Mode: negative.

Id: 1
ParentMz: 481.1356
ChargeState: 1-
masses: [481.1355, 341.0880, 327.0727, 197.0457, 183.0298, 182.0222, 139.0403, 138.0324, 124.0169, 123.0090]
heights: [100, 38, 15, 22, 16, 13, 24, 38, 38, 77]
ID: The ion is C22H25O12-. Energy setting: 27.5.
Peak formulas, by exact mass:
  481.1355 C22H25O12- (precursor)
  341.0880 C15H17O9-
  327.0727 C14H15O9-
  197.0457 C9H9O5-
  183.0298 C8H7O5-
  182.0222 C8H6O5-•
  139.0403 C7H7O3-
  138.0324 C7H6O3-•
  124.0169 C6H4O3-•

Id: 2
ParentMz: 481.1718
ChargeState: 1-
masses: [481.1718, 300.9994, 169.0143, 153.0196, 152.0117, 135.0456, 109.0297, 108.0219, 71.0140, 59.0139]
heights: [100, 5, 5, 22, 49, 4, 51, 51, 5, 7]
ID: Ion C23H29O11-, likely [M-H]- of C23H30O11; structure open. Energy setting: 27.5.
Peak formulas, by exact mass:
  481.1718 C23H29O11- (precursor)
  169.0143 C7H5O5-
  153.0196 C7H5O4-
  152.0117 C7H4O4-•
  135.0456 C8H7O2-
  109.0297 C6H5O2-
  108.0219 C6H4O2-•
  71.0140 C3H3O2-
  59.0139 C2H3O2-
Chance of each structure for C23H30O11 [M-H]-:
  CC(C)(O)C1CC=C(C(=O)OCC2OC(Oc3ccc(O)c(C(=O)O)c3)C(O)C(O)C2O)CC1 (in silico), p=0.15
  other, p=0.85

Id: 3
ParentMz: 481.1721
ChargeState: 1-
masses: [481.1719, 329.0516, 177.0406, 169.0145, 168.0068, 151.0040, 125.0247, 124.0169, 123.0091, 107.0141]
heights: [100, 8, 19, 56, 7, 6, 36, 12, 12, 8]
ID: Ion C23H29O11-, likely [M-H]- of C23H30O11; structure open. Energy setting: 27.5.
Peak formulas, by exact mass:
  481.1719 C23H29O11- (precursor)
  329.0516 C13H13O10-
  177.0406 C6H9O6-
  169.0145 C7H5O5-
  168.0068 C7H4O5-•
  125.0247 C6H5O3-
  124.0169 C6H4O3-•

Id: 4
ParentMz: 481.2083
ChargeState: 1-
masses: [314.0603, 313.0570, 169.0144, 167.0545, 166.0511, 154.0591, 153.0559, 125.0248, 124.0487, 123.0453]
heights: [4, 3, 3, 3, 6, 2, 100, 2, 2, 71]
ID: The ion is C24H33O10-. Energy setting: 27.5.
Peak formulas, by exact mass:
  153.0559 C8H9O3-
  123.0453 C7H7O2-

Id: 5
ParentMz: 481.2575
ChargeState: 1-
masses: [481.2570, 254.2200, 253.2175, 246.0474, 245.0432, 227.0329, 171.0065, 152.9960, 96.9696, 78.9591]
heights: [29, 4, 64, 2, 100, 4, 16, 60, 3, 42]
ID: Fragments are those of a lysophosphatidylglycerol. Mass fits LPG 16:1, C22H43O9P, as [M-H]-. Energy setting: 27.5.
Peak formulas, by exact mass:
  481.2570 C22H42O9P- (precursor)
  253.2175 C16H29O2-
  245.0432 C6H14O8P-
  171.0065 C3H8O6P-
  152.9960 C3H6O5P-
  78.9591 O3P-

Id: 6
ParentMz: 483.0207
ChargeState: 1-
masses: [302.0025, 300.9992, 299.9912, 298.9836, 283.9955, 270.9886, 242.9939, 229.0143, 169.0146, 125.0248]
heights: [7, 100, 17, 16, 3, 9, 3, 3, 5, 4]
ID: Ion C22H11O13-, likely [M-H]- of C22H12O13; structure open. Likely class: Tannins. Energy setting: 27.5.

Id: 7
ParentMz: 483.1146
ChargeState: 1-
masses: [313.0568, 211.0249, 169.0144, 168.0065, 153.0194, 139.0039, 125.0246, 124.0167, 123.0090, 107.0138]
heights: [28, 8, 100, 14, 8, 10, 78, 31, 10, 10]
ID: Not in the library, but it fragments like ginnalin A (O=C(OCC1OCC(OC(=O)c2cc(O)c(O)c(O)c2)C(O)C1O)c1cc(O)c(O)c(O)c1) offset by +16.0313 = +CH4. Formula C21H24O13, [M-H]-. The link is tentative. Energy setting: 27.5.
Peak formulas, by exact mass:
  211.0249 C9H7O6-
  169.0144 C7H5O5-
  168.0065 C7H4O5-•
  153.0194 C7H5O4-
  125.0246 C6H5O3-
  124.0167 C6H4O3-•

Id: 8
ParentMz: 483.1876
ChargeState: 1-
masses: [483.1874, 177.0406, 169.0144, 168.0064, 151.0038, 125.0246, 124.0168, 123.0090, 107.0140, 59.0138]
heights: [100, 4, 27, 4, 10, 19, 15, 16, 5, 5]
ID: Ion C23H31O11-, likely [M-H]- of C23H32O11; structure open. Energy setting: 27.5.
Peak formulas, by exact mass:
  483.1874 C23H31O11- (precursor)
  177.0406 C6H9O6-
  169.0144 C7H5O5-
  168.0064 C7H4O5-•
  125.0246 C6H5O3-
  124.0168 C6H4O3-•
  59.0138 C2H3O2-
Chance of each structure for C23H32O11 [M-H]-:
  CC(C)(O)C1CC=C(COC2OC(COC(=O)c3cc(O)c(O)c(O)c3)C(O)C(O)C2O)CC1, p=0.10
  CC1(C)OC2(C)CCC1CC2OC1OC(COC(=O)c2cc(O)c(O)c(O)c2)C(O)C(O)C1O, p=0.06
  other, p=0.84

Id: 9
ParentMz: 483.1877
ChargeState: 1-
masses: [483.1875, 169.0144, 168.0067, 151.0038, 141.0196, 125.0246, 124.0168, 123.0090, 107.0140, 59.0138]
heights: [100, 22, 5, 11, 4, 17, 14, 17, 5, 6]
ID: Ion C23H31O11-, likely [M-H]- of C23H32O11; structure open. Energy setting: 27.5.
Peak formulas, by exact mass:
  483.1875 C23H31O11- (precursor)
  169.0144 C7H5O5-
  168.0067 C7H4O5-•
  141.0196 C6H5O4-
  125.0246 C6H5O3-
  124.0168 C6H4O3-•
  59.0138 C2H3O2-
Chance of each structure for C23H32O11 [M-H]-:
  CC(C)(O)C1CC=C(COC2OC(COC(=O)c3cc(O)c(O)c(O)c3)C(O)C(O)C2O)CC1, p=0.10
  CC1(C)OC2(C)CCC1CC2OC1OC(COC(=O)c2cc(O)c(O)c(O)c2)C(O)C(O)C1O, p=0.06
  other, p=0.84

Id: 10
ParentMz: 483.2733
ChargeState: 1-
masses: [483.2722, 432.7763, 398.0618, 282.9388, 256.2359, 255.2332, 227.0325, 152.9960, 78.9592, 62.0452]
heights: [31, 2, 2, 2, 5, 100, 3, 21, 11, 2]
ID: Fragments are those of a lysophosphatidylglycerol. Mass fits LPG 16:0, C22H45O9P, as [M-H]-. Energy setting: 27.5.
Peak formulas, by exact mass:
  483.2722 C22H44O9P- (precursor)
  255.2332 C16H31O2-
  152.9960 C3H6O5P-
  78.9592 O3P-

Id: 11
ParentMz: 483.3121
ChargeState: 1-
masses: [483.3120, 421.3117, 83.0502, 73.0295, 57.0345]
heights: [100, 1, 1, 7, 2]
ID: The ion is C30H43O5-. Likely class: Prenol lipids. Energy setting: 27.5.
Peak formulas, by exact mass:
  483.3120 C30H43O5- (precursor)
  421.3117 C29H41O2- (loss of CH2O3)
  83.0502 C5H7O-
  73.0295 C3H5O2-
  57.0345 C3H5O-

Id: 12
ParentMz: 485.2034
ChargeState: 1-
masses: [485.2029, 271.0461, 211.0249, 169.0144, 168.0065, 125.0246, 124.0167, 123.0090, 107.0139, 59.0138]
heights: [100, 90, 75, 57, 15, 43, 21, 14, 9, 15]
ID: Ion C23H33O11-, likely [M-H]- of C23H34O11; structure open. Energy setting: 27.5.
Peak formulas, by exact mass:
  485.2029 C23H33O11- (precursor)
  271.0461 C11H11O8-
  211.0249 C9H7O6-
  169.0144 C7H5O5-
  168.0065 C7H4O5-•
  125.0246 C6H5O3-
  124.0167 C6H4O3-•
  59.0138 C2H3O2-

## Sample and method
Source given for the study: Stachyurus yunnanensis
MS platform: Q Exactive
Study: Reference metabolome of Stachyurus yunnanensis, several tissues, redundant spectra removed
